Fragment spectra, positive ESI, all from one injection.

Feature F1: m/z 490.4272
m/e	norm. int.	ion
95.086	7	C7H11+
107.086	11	C8H11+
109.101	10	C8H13+
121.101	11
123.116	7
135.116	5
137.133	5	C10H17+
147.117	6
149.096	8	C10H13O+
149.133	10
161.133	7
163.148	5
167.108	10	C10H15O2+
173.133	7	C13H17+
175.148	6
177.163	6
181.123	42	C11H17O2+
189.164	5	C14H21+
191.143	5	C13H19O+
191.181	6	C14H23+
199.134	6	C11H19O3+
203.181	5	C15H23+
205.193	4
217.195	11	C16H25+
223.169	22	C14H23O2+
339.268	10
371.295	9
405.354	5	C30H45+ (loss of CH11NO3)
423.363	35	C30H47O+ (loss of CH9NO2)
424.367	6
441.373	16	C30H49O2+ (loss of CH7NO)
454.378	5
455.390	100	C31H51O2+ (loss of H2O + NH3)
456.392	20
473.400	63	C31H53O3+ (loss of NH3)
474.404	13
Best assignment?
Likely formula C31H52O3 ([M+NH4]+, ion C31H56NO3+). Confidence 1.00. RT = 13.7 min

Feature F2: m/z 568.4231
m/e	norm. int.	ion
81.035	7	C5H5O+
81.071	5	C6H9+
83.086	4
85.065	9	C5H9O+
95.086	21	C7H11+
109.064	4
109.102	6	C8H13+
111.081	5	C7H11O+
121.065	4
121.102	4
123.081	100	C8H11O+
123.118	5
124.085	7
137.060	13	C8H9O2+
139.075	9	C8H11O2+
141.093	7
155.072	10	C8H11O3+
260.239	9	C18H30N+
317.287	4
319.302	5	C22H39O+
333.277	7
359.294	4	C24H39O2+
368.317	4	C22H42NO3+
411.365	4
429.373	8	C29H49O2+ (loss of C3H9NO5)
439.358	13	C30H47O2+ (loss of C2H11NO5)
455.350	6
457.369	47	C30H49O3+ (loss of C2H9NO4)
458.374	9
473.366	11	C30H49O4+ (loss of C2H9NO3)
474.370	8
491.375	13	C30H51O5+ (loss of C2H7NO2)
517.390	13
532.473	14
533.480	5
551.397	13	C32H55O7+ (loss of NH3)
What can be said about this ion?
Likely formula C32H54O7 ([M+NH4]+, ion C32H58NO7+). Confidence 0.93. RT = 13.6 min

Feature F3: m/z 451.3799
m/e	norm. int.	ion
97.029	3
125.060	3
167.071	41	C9H11O3+
168.074	3
363.325	4	C24H43O2+ (loss of C4H8O2)
397.347	6	C28H45O+ (loss of 3 H2O)
398.350	4
415.357	8	C28H47O2+ (loss of 2 H2O)
416.362	5
433.369	100	C28H49O3+ (loss of H2O)
434.373	24
What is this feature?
Likely formula C28H50O4 ([M+H]+, ion C28H51O4+). Confidence 0.81. RT = 13.7 min

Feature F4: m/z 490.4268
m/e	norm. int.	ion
95.086	9	C7H11+
107.085	13	C8H11+
109.101	11	C8H13+
121.101	8
123.117	7
135.117	6
147.117	7
149.096	10	C10H13O+
149.132	11
161.133	6
163.149	7
167.108	11	C10H15O2+
173.132	7
175.149	5
177.165	6	C13H21+
181.122	41	C11H17O2+
183.137	5
189.164	6	C14H21+
215.180	6	C16H23+
217.195	9	C16H25+
223.170	22	C14H23O2+
231.210	6	C17H27+
233.190	14	C16H25O+
233.226	5	C17H29+
245.190	8	C17H25O+
339.269	10
371.292	9
423.363	43	C30H47O+ (loss of CH9NO2)
424.366	7
439.396	20
440.397	5
441.373	16	C30H49O2+ (loss of CH7NO)
455.390	100	C31H51O2+ (loss of H2O + NH3)
456.392	21
473.400	80	C31H53O3+ (loss of NH3)
474.403	19
Identity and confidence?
Likely formula C31H52O3 ([M+NH4]+, ion C31H56NO3+). Confidence 0.99. RT = 13.7 min

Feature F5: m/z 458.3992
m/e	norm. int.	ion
85.065	7	C5H9O+
95.086	8	C7H11+
107.086	7	C8H11+
109.102	18	C8H13+
113.060	20	C6H9O2+
119.086	8	C9H11+
121.101	15
123.117	10
127.112	9	C8H15O+
135.117	10
149.135	8
159.116	6
161.133	9
173.133	8	C13H17+
177.165	8	C13H21+
187.148	6	C14H19+
191.179	13
195.175	8	C13H23O+
201.163	6	C15H21+
205.195	6	C15H25+
215.179	9	C16H23+
229.195	23	C17H25+
233.192	7	C16H25O+
241.195	13	C18H25+
245.191	5	C17H25O+
247.206	42	C17H27O+
259.206	29	C18H27O+ (loss of C12H25NO)
331.263	28	C22H35O2+ (loss of C8H17N)
332.267	14
405.351	14	C30H45+ (loss of 2 H2O + NH3)
423.363	78	C30H47O+ (loss of H2O + NH3)
424.367	18
439.359	13
440.361	13
441.374	100	C30H49O2+ (loss of NH3)
442.376	22
Annotation?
The ion is C30H52NO2+. Confidence 1.00. RT = 13.7 min

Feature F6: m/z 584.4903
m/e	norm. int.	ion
81.070	12	C6H9+
82.066	12	C5H8N+
93.070	10	C7H9+
94.066	15	C6H8N+
95.086	17	C7H11+
105.070	8	C8H9+
107.085	8	C8H11+
109.101	15	C8H13+
119.086	9	C9H11+
120.081	13	C8H10N+
121.102	8
126.092	37	C7H12NO+
131.086	11	C10H11+
138.092	100	C8H12NO+
156.102	27	C8H14NO2+
231.212	16	C17H27+
243.211	39	C18H27+
247.208	9	C17H27O+
259.206	14	C18H27O+
260.238	57	C18H30N+
261.222	27	C18H29O+
272.259	48	C16H34NO2+
276.233	28	C18H30NO+
277.217	15	C18H29O2+
278.248	14	C18H32NO+
294.244	21	C18H32NO2+
336.289	17	C21H38NO2+
368.316	16	C22H42NO3+
380.315	9	C23H42NO3+
392.316	17
410.327	27	C24H44NO4+ (loss of C10H22O2)
514.462	21
532.474	95
533.477	20
548.465	10
566.479	30	C34H64NO5+ (loss of H2O)
Identity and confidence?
Likely formula C34H65NO6 ([M+H]+, ion C34H66NO6+). Confidence 0.90. RT = 13.7 min

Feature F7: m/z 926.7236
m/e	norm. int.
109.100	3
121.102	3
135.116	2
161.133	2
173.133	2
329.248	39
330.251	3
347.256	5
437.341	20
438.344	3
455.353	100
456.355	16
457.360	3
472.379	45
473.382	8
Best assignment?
Not annotated. RT = 13.8 min

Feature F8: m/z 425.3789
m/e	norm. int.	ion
95.086	4	C7H11+
97.101	3	C7H13+
109.101	6	C8H13+
121.101	4
123.117	6
135.118	5
147.118	5
149.133	5
159.116	3
161.133	6
163.150	5
175.149	6
177.165	4	C13H21+
189.165	9	C14H21+
191.181	3	C14H23+
201.165	3	C15H21+
203.181	4	C15H23+
205.195	4	C15H25+
207.175	7	C14H23O+
215.180	3	C16H23+
217.195	7	C16H25+
219.211	5	C16H27+
233.192	3	C16H25O+ (loss of C14H24)
245.189	5
247.206	3	C17H27O+ (loss of C13H22)
259.206	6	C18H27O+ (loss of C12H22)
259.241	3
283.240	4
285.258	39	C21H33+ (loss of C9H16O)
286.262	7
299.273	7	C22H35+ (loss of C8H14O)
301.253	13	C21H33O+ (loss of C9H16)
313.254	3	C22H33O+ (loss of C8H16)
407.367	10	C30H47+ (loss of H2O)
408.370	3
425.379	100	C30H49O+ precursor
Annotation?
The ion is C30H49O+. Confidence 1.00. RT = 13.7 min

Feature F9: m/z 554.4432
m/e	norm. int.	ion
81.033	3
81.070	5	C6H9+
83.085	2
93.070	2
95.086	18	C7H11+
99.080	2
109.101	5	C8H13+
113.096	3
121.103	3
123.081	100	C8H11O+
123.117	5
124.086	5
135.117	4
139.075	9	C8H11O2+
141.091	7	C8H13O2+
301.289	2
303.302	3
319.300	8	C22H39O+
337.311	15	C22H41O2+
338.314	3
351.290	13	C22H39O3+
365.306	5	C23H41O3+ (loss of C9H19NO3)
387.326	4
397.330	2
413.378	3
441.374	11	C30H49O2+ (loss of C2H11NO4)
459.386	36	C30H51O3+ (loss of C2H9NO3)
460.390	7
477.395	6	C30H53O4+ (loss of C2H7NO2)
519.407	4	C32H55O5+ (loss of H2O + NH3)
537.418	2
What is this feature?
Likely formula C32H56O6 ([M+NH4]+, ion C32H60NO6+). Confidence 0.96. RT = 13.9 min

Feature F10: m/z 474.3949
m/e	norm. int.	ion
109.102	3
121.101	2
123.080	2
123.117	6
133.102	4
135.118	4
149.132	3
175.149	2
187.150	4	C14H19+
235.206	3
245.227	3
263.198	2
289.254	5	C20H33O+ (loss of C10H19NO2)
299.238	3
317.248	100	C21H33O2+ (loss of C9H19NO)
318.251	14
335.259	8	C21H35O3+ (loss of C9H17N)
397.335	2
421.345	2
439.358	29	C30H47O2+ (loss of H2O + NH3)
440.359	5
457.370	41	C30H49O3+ (loss of NH3)
458.371	8
Which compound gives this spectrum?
The ion is C30H52NO3+. Confidence 1.00. RT = 13.9 min

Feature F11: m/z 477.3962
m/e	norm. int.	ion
81.033	3
95.086	49	C7H11+
109.102	4	C8H13+
113.096	65	C7H13O+
114.101	2
123.081	100	C8H11O+
124.085	6
127.113	2
141.091	6	C8H13O2+
205.196	4
223.207	4
225.220	2
319.299	12	C22H39O+ (loss of C8H14O3)
320.303	2
331.266	2
337.310	34	C22H41O2+ (loss of C8H12O2)
338.312	4
365.305	28	C23H41O3+ (loss of C7H12O)
366.310	4
441.375	9	C30H49O2+ (loss of 2 H2O)
442.377	4
459.383	24	C30H51O3+ (loss of H2O)
460.388	8
477.395	27	C30H53O4+ precursor
Best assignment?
The ion is C30H53O4+. Confidence 0.99. RT = 13.6 min

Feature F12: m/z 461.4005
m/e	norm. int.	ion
81.033	4
81.071	3
95.086	20	C7H11+
109.102	4
123.081	100	C8H11O+
123.116	4
124.084	6
137.133	3
141.092	30	C8H13O2+
142.095	2
303.304	7	C22H39+ (loss of C8H14O3)
321.315	7	C22H41O+ (loss of C8H12O2)
415.391	3
443.389	20	C30H51O2+ (loss of H2O)
444.392	4
461.400	20	C30H53O3+ precursor
Which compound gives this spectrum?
The ion is C30H53O3+. Confidence 0.93. RT = 13.6 min

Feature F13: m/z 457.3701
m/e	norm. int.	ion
95.086	2	C7H11+
109.101	3	C8H13+
119.086	7	C9H11+
121.101	9
133.102	2
135.117	4
145.102	3	C11H13+
159.117	3
161.133	3
163.113	4	C11H15O+
173.133	6	C13H17+
187.149	3	C14H19+
201.164	3	C15H21+
205.160	2	C14H21O+
215.178	2
221.227	2	C16H29+
233.190	6	C16H25O+
234.195	3
245.190	3	C17H25O+
246.193	3
249.222	2	C17H29O+
275.238	2	C19H31O+ (loss of C11H18O2)
293.249	3	C19H33O2+ (loss of C11H16O)
303.268	3	C21H35O+ (loss of C9H14O2)
313.254	4	C22H33O+ (loss of C8H16O2)
317.284	3	C22H37O+ (loss of C8H12O2)
319.264	4	C21H35O2+ (loss of C9H14O)
331.264	42	C22H35O2+ (loss of C8H14O)
332.267	6
421.347	5	C30H45O+ (loss of 2 H2O)
423.365	3
439.358	22	C30H47O2+ (loss of H2O)
440.363	6
440.392	4
441.373	3
457.370	100	C30H49O3+ precursor
Best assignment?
The ion is C30H49O3+. Confidence 1.00. RT = 13.6 min

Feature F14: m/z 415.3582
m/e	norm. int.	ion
81.071	4	C6H9+
83.085	3	C6H11+
95.086	12	C7H11+
101.097	4	C6H13O+
109.101	5	C8H13+
119.085	4	C9H11+
121.102	5
123.117	4
133.103	4
135.117	4
137.132	14	C10H17+
145.099	5
147.117	4
159.117	4
161.131	5
163.114	3
163.147	3
175.114	3
175.148	4
177.162	3
187.149	5	C14H19+
189.168	3
207.211	4	C15H27+
227.182	4
229.195	21	C17H25+ (loss of C11H22O2)
241.195	8	C18H25+ (loss of C10H22O2)
245.191	4	C17H25O+ (loss of C11H22O)
247.205	25	C17H27O+ (loss of C11H20O)
248.207	4
259.206	21	C18H27O+ (loss of C10H20O)
273.221	4	C19H29O+ (loss of C9H18O)
379.337	15	C28H43+ (loss of 2 H2O)
397.346	57	C28H45O+ (loss of H2O)
398.351	11
399.364	7
415.358	100	C28H47O2+ precursor
Identity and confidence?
The ion is C28H47O2+. Confidence 1.00. RT = 13.8 min

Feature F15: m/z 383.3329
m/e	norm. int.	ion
95.086	14	C7H11+
97.102	9	C7H13+
109.102	15	C8H13+
111.118	7	C8H15+
121.100	8
123.116	8
131.086	7	C10H11+
133.100	7
137.095	7
137.134	11	C10H17+
141.089	6
143.088	10
145.102	12	C11H13+
147.120	7
157.102	18	C12H13+
159.116	23
161.139	5
165.164	6	C12H21+
171.116	7
173.133	14	C13H17+
175.111	17
175.147	10
189.130	6
191.178	6
193.195	7	C14H25+ (loss of C13H18O)
199.148	8	C15H19+ (loss of C12H24O)
207.213	5
211.147	5
225.163	5	C17H21+ (loss of C10H22O)
239.179	6	C18H23+ (loss of C9H20O)
257.221	5
289.252	6	C20H33O+ (loss of C7H10)
355.338	12	C26H43+ (loss of CO)
365.322	100	C27H41+ (loss of H2O)
366.325	13
383.334	94	C27H43O+ precursor
What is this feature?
The ion is C27H43O+. Confidence 1.00. RT = 13.7 min

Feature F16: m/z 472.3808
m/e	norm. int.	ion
95.086	3
97.102	2
107.087	3
109.101	5	C8H13+
119.085	4
121.102	9
123.117	5
133.101	3
135.117	5
145.103	2
147.117	3
149.133	2
159.118	3
161.133	5
163.112	2
163.148	2
173.132	3
175.148	2
181.123	3
187.149	3
245.155	2
283.242	3
301.252	2
311.237	5	C22H31O+ (loss of C8H19NO2)
317.247	3
329.248	66	C22H33O2+ (loss of C8H17NO)
330.250	11
347.259	7	C22H35O3+ (loss of C8H15N)
437.343	38	C30H45O2+ (loss of H2O + NH3)
438.346	9
455.354	100	C30H47O3+ (loss of NH3)
456.357	22
472.380	11	C30H50NO3+ precursor
Best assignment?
The ion is C30H50NO3+. Confidence 0.92. RT = 13.7 min

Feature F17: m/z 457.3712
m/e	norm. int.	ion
109.101	5	C8H13+
119.086	4	C9H11+
121.102	7
135.117	2
145.102	2	C11H13+
159.118	3
161.133	5
163.112	3	C11H15O+
163.149	3
173.133	7	C13H17+
177.163	3	C13H21+
187.149	2	C14H19+
191.179	2
203.179	2
205.160	2	C14H21O+
221.227	3	C16H29+
229.196	2	C17H25+
247.206	4	C17H27O+
249.221	3	C17H29O+
259.205	3
293.248	2	C19H33O2+ (loss of C11H16O)
303.268	4	C21H35O+ (loss of C9H14O2)
313.253	4	C22H33O+ (loss of C8H16O2)
319.263	4	C21H35O2+ (loss of C9H14O)
331.264	45	C22H35O2+ (loss of C8H14O)
332.266	8
349.274	3	C22H37O3+ (loss of C8H12)
393.352	3	C29H45+ (loss of CH2O2 + H2O)
411.363	3	C29H47O+ (loss of CH2O2)
421.347	8	C30H45O+ (loss of 2 H2O)
422.352	4
423.361	9
439.358	33	C30H47O2+ (loss of H2O)
440.363	14
441.372	10
457.371	100	C30H49O3+ precursor
Annotation?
The ion is C30H49O3+. Confidence 1.00. RT = 13.8 min

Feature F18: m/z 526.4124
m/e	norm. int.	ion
81.033	4
81.070	6	C6H9+
93.071	2
95.086	25	C7H11+
97.100	3
109.101	7	C8H13+
121.102	4
123.081	100	C8H11O+
123.117	11
124.084	7
135.117	5
137.133	3
141.092	34	C8H13O2+
149.132	4
155.070	3
179.182	3
191.179	2
273.259	2
275.274	6	C20H35+
387.362	4
413.341	7	C28H45O2+ (loss of C2H11NO4)
415.358	38	C28H47O2+ (loss of C2H9NO4)
416.362	7
431.353	6	C28H47O3+ (loss of C2H9NO3)
475.379	21
476.377	2
491.371	2
Annotation?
Likely formula C30H52O6 ([M+NH4]+, ion C30H56NO6+). Confidence 0.98. RT = 13.8 min

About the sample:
Source given for the study: eudicotyledons
MS platform: Maxis II q-TOF
Preparation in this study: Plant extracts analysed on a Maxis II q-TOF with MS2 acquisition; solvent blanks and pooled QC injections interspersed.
Dataset: Various plant parts
Repository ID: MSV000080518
